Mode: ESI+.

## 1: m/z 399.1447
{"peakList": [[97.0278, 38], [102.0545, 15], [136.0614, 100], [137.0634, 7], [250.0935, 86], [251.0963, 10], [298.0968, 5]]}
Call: [M+H]+, C15H22N6O5S, C[S+](CCC(N)C(=O)[O-])CC1OC(n2cnc3c(N)ncnc32)C(O)C1O, S-adenosyl-L-methionine [level 2]. (Nucleosides, nucleotides, and analogues / 5-deoxyribonucleosides). Retention 12 s.
Peaks: 298.0968 = C11H16N5O3S+; 250.0935 = C10H12N5O3+; 136.0614 = C5H6N5+ protonated adenine; 102.0545 = C4H8NO2+; 97.0278 = C5H5O2+

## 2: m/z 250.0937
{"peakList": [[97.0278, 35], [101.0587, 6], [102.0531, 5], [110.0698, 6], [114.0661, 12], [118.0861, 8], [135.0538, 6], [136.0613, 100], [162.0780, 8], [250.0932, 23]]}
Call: Composition C10H12N5O3+; not identified further. Possibly formed in the source. Confidence 0.95. Retention 15 s.
Peaks: 250.0932 = C10H12N5O3+ (precursor); 136.0613 = C5H6N5+; 114.0661 = C4H8N3O+; 101.0587 = C5H9O2+; 97.0278 = C5H5O2+

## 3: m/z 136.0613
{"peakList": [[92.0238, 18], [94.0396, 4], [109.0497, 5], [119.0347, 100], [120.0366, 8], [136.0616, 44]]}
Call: C5H5N5, seen as [M+H]+. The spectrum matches Adenine, Nc1ncnc2[nH]cnc12 (MSI level 2). (Organoheterocyclic compounds > Imidazopyrimidines) May be an in-source fragment of scan 2. Retention 17 s.
Peaks: 136.0616 = C5H6N5+ (precursor); 119.0347 = C5H3N4+; 109.0497 = C4H5N4+; 94.0396 = C4H4N3+; 92.0238 = C4H2N3+

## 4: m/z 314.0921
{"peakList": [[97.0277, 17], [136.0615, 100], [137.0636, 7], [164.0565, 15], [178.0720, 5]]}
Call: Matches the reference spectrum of 5'-Deoxy-5'-(methylsulfinyl)adenosine. Formula C11H15N5O4S, ion [M+H]+, structure CS(=O)CC1OC(n2cnc3c(N)ncnc32)C(O)C1O. Belongs to 5'-deoxyribonucleosides. Retention 18 s.
Peaks: 178.0720 = C7H8N5O+; 164.0565 = C6H6N5O+; 136.0615 = C5H6N5+ protonated adenine; 97.0277 = C5H5O2+

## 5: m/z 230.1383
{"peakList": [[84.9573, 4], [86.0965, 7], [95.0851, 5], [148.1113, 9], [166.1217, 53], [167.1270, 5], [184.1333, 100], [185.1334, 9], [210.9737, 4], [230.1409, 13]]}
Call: Ion C11H20NO4+, likely [M+H]+ of C11H19NO4; structure open. Class: Carboxylic acids and derivatives. Confidence 0.98. Retention 56 s.
Peaks: 184.1333 = C10H18NO2+; 166.1217 = C10H16NO+; 148.1113 = C10H14N+; 95.0851 = C7H11+; 86.0965 = C5H12N+

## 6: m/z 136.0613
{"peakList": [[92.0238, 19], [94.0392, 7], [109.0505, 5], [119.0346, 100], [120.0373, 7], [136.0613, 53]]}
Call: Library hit: Adenine; C5H5N5; [M+H]+; Nc1ncnc2[nH]cnc12. Belongs to Imidazopyrimidines. Retention 62 s.
Peaks: 136.0613 = C5H6N5+ (precursor); 119.0346 = C5H3N4+; 109.0505 = C4H5N4+; 94.0392 = C4H4N3+; 92.0238 = C4H2N3+

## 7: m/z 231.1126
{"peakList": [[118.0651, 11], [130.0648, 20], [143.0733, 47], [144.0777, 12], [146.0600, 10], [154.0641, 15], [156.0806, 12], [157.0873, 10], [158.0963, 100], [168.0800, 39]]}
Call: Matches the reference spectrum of Tetrahydroharman-3-carboxylic acid. Formula C13H14N2O2, ion [M+H]+, structure C1(C(=O)O)Cc2c([nH]c3ccccc23)C(C)N1. Belongs to Harmala alkaloids. Retention 114 s.
Peaks: 168.0800 = C12H10N+; 158.0963 = C11H12N+; 156.0806 = C11H10N+; 154.0641 = C11H8N+; 146.0600 = C9H8NO+; 143.0733 = C10H9N+•; 130.0648 = C9H8N+ indolylmethyl (quinolinium); 118.0651 = C8H8N+

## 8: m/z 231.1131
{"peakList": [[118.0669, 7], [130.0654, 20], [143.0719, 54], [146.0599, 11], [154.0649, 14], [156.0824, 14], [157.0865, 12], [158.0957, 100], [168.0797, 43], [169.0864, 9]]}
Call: Neutral formula C13H14N2O2 ([M+H]+); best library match Tetrahydroharman-3-carboxylic acid, SMILES CC1NC(C(=O)O)Cc2c1[nH]c1ccccc21. Belongs to Alkaloids and derivatives > Harmala alkaloids. Retention 144 s.
Peaks: 168.0797 = C12H10N+; 158.0957 = C11H12N+; 154.0649 = C11H8N+; 146.0599 = C9H8NO+; 143.0719 = C10H9N+•; 130.0654 = C9H8N+ indolylmethyl (quinolinium)

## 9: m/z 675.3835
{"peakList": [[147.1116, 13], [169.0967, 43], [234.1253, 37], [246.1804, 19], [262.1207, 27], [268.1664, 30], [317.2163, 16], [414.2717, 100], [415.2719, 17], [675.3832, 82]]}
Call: Ion C32H51N8O8+, likely [M+H]+ of C32H50N8O8; structure open. Class: Carboxylic acids and derivatives. Confidence 0.97. Retention 160 s.
Peaks: 675.3832 = C32H51N8O8+ (precursor); 268.1664 = C15H24O4+•; 262.1207 = C16H14N4+•; 246.1804 = C11H24N3O3+; 234.1253 = C14H18O3+•; 169.0967 = C8H13N2O2+; 147.1116 = C6H15N2O2+
Ranked candidates for C32H50N8O8 [M+H]+: CC(NC(=O)C1CCCN1C(=O)C(Cc1ccccc1)NC(=O)C(N)CC(N)=O)C(=O)NC(C(=O)NC(CCCCN)C(=O)O)C(C)C (in silico), p=0.22; none of these, p=0.78

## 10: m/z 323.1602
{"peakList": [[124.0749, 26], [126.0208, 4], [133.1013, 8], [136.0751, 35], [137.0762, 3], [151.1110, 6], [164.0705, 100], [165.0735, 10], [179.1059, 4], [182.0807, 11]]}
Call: Composition C16H23N2O5+; not identified further. Confidence 0.98. Retention 188 s.
Peaks: 182.0807 = C9H12NO3+; 179.1059 = C11H15O2+; 164.0705 = C9H10NO2+; 151.1110 = C10H15O+; 136.0751 = C8H10NO+; 133.1013 = C10H13+; 124.0749 = C7H10NO+

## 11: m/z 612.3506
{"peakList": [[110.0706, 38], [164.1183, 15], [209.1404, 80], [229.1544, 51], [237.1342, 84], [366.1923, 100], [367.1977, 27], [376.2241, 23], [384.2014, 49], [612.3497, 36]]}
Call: Ion C31H46N7O6+, likely [M+H]+ of C31H45N7O6; structure open. Class: Polypeptides. Confidence 0.96. Retention 200 s.
Peaks: 612.3497 = C31H46N7O6+ (precursor); 384.2014 = C20H26N5O3+; 376.2241 = C21H26N7+; 366.1923 = C20H24N5O2+; 237.1342 = C11H17N4O2+; 229.1544 = C11H21N2O3+; 209.1404 = C12H19NO2+•; 164.1183 = C9H14N3+; 110.0706 = C5H8N3+

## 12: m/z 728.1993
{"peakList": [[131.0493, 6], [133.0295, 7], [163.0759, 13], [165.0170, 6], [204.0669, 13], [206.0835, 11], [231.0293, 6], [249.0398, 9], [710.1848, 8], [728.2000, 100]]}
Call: Best formula C28H34FN7O13S as [M+H]+; not identified further. Retention 201 s.
Peaks: 728.2000 = C28H35FN7O13S+ (precursor); 710.1848 = C28H33FN7O12S+

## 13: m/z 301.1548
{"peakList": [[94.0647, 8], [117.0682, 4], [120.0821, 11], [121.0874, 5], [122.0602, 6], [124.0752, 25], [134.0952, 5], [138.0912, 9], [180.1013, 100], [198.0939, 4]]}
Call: Composition C17H21N2O3+; not identified further. Confidence 0.98. Retention 205 s.
Peaks: 180.1013 = C10H14NO2+; 138.0912 = C8H12NO+; 134.0952 = C9H12N+; 124.0752 = C7H10NO+; 122.0602 = C7H8NO+; 94.0647 = C6H8N+

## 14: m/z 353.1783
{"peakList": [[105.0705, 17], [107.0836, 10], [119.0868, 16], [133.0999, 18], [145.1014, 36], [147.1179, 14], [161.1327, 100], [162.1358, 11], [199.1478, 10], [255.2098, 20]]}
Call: Composition C19H29O4S+; not identified further. Class: Steroids and steroid derivatives. Confidence 0.99. Retention 215 s.
Peaks: 255.2098 = C19H27+; 199.1478 = C15H19+; 161.1327 = C12H17+; 145.1014 = C11H13+; 133.0999 = C10H13+; 105.0705 = C8H9+
Ranked candidates: epiandrosterone sulfate, CC12CCC3C(CCC4CC(OS(=O)(=O)O)CCC43C)C1CCC2=O as [M+H-H2O]+, p=0.30; CC12C=CCC1C1CC=C3CC(OS(=O)(=O)O)CCC3(C)C1CC2 as [M+H]+, p=0.16; none of these, p=0.54

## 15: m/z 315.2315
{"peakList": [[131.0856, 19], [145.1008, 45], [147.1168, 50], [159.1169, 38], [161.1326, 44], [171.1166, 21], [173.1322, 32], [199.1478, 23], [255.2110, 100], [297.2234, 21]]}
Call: Composition C21H31O2+; not identified further. Class: Steroids and steroid derivatives. Confidence 1.00. Retention 217 s.
Peaks: 255.2110 = C19H27+; 199.1478 = C15H19+; 173.1322 = C13H17+; 171.1166 = C13H15+; 161.1326 = C12H17+; 159.1169 = C12H15+; 147.1168 = C11H15+; 145.1008 = C11H13+; 131.0856 = C10H11+

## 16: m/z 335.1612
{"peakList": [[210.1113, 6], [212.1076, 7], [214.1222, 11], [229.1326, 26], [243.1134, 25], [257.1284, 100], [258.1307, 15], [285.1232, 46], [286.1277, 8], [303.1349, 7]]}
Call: Ion C17H23N2O5+, likely [M+H]+ of C17H22N2O5; structure open. Confidence 0.93. Retention 231 s.
Peaks: 285.1232 = C16H17N2O3+; 257.1284 = C15H17N2O2+; 229.1326 = C14H17N2O+; 214.1222 = C14H16NO+; 210.1113 = C11H16NO3+

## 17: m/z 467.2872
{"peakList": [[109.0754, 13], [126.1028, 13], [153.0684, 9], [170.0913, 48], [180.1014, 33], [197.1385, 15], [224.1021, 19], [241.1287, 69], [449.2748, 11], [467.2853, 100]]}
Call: Ion C23H39N4O6+, likely [M+H]+ of C23H38N4O6; structure open. Confidence 0.95. Retention 236 s.
Peaks: 467.2853 = C23H39N4O6+ (precursor); 449.2748 = C23H37N4O5+; 241.1287 = C10H17N4O3+; 224.1021 = C10H14N3O3+; 197.1385 = C9H17N4O+; 180.1014 = C10H14NO2+; 170.0913 = C7H12N3O2+; 126.1028 = C6H12N3+; 109.0754 = C6H9N2+
Ranked candidates for C23H38N4O6 [M+H]+: Cn1cncc1CC(NC(=O)CCNC(=O)CCCCCCCCCCCC(=O)O)C(=O)O (in silico), p=0.22; none of these, p=0.78

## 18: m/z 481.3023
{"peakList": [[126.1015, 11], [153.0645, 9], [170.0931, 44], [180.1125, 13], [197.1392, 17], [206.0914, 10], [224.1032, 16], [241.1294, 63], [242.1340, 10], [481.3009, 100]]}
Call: Ion C24H41N4O6+, likely [M+H]+ of C24H40N4O6; structure open. Class: Peptidomimetics. Confidence 0.97. Retention 252 s.
Peaks: 481.3009 = C24H41N4O6+ (precursor); 241.1294 = C10H17N4O3+; 224.1032 = C10H14N3O3+; 206.0914 = C10H12N3O2+; 197.1392 = C9H17N4O+; 180.1125 = C9H14N3O+; 153.0645 = C7H9N2O2+; 126.1015 = C6H12N3+
Ranked candidates for C24H40N4O6 [M+H]+: Cn1cncc1CC(NC(=O)CCNC(=O)CCCCCCCCCCCCC(=O)O)C(=O)O (in silico), p=0.25; none of these, p=0.75

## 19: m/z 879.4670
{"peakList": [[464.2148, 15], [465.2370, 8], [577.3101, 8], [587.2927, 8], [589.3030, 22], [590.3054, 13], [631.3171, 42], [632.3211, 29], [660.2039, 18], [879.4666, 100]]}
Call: Not annotated. Retention 279 s.

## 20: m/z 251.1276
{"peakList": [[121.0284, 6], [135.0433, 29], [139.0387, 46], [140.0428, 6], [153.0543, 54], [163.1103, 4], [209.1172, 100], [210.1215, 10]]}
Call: Ion C14H19O4+, likely [M+H]+ of C14H18O4; structure open. Confidence 0.79. Retention 325 s.
Peaks: 209.1172 = C12H17O3+; 153.0543 = C8H9O3+; 139.0387 = C7H7O3+; 135.0433 = C8H7O2+; 121.0284 = C7H5O2+

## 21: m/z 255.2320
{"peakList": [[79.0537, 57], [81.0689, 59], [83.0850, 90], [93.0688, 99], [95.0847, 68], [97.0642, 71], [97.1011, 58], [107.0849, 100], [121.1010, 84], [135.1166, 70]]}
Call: Composition C16H31O2+; not identified further. Class: Fatty Acyls. Confidence 1.00. Retention 386 s.
Peaks: 135.1166 = C10H15+; 121.1010 = C9H13+; 107.0849 = C8H11+; 97.1011 = C7H13+; 97.0642 = C6H9O+; 95.0847 = C7H11+; 93.0688 = C7H9+; 83.0850 = C6H11+; 81.0689 = C6H9+; 79.0537 = C6H7+

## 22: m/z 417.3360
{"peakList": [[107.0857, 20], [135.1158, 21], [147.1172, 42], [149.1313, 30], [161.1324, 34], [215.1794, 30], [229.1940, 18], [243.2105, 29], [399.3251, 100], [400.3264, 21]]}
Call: Composition C27H45O3+; not identified further. Class: Steroids and steroid derivatives. Confidence 1.00. Retention 399 s.
Peaks: 399.3251 = C27H43O2+; 243.2105 = C18H27+; 229.1940 = C17H25+; 215.1794 = C16H23+; 161.1324 = C12H17+; 149.1313 = C11H17+; 147.1172 = C11H15+; 135.1158 = C10H15+; 107.0857 = C8H11+

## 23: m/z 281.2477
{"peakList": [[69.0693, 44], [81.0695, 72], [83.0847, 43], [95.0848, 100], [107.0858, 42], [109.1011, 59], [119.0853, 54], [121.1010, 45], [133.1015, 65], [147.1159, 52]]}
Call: Composition C18H33O2+; not identified further. Class: Fatty Acyls. Confidence 1.00. Retention 405 s.
Peaks: 147.1159 = C11H15+; 133.1015 = C10H13+; 121.1010 = C9H13+; 119.0853 = C9H11+; 109.1011 = C8H13+; 107.0858 = C8H11+; 95.0848 = C7H11+; 83.0847 = C6H11+; 81.0695 = C6H9+; 69.0693 = C5H9+

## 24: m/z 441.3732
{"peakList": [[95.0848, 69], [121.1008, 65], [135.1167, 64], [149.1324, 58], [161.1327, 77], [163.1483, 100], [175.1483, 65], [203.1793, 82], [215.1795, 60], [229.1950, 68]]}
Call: Composition C30H49O2+; not identified further. Class: Prenol lipids. Confidence 1.00. Retention 436 s.
Peaks: 229.1950 = C17H25+; 215.1795 = C16H23+; 203.1793 = C15H23+; 175.1483 = C13H19+; 163.1483 = C12H19+; 161.1327 = C12H17+; 149.1324 = C11H17+; 135.1167 = C10H15+; 121.1008 = C9H13+; 95.0848 = C7H11+

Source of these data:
Source: Acinonyx jubatus
MS platform: maXis
Preparation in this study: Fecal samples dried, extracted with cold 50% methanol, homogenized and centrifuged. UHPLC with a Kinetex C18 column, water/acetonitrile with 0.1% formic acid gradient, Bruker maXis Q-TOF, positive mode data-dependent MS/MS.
This injection: method: C18 UHPLC, maXis Q-TOF, positive mode; extract: 50% methanol; treatment: beef-only diet; material: feces
Title: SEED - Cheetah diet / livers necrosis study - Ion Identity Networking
Keywords: cheetah, liver, diet, food, fecal
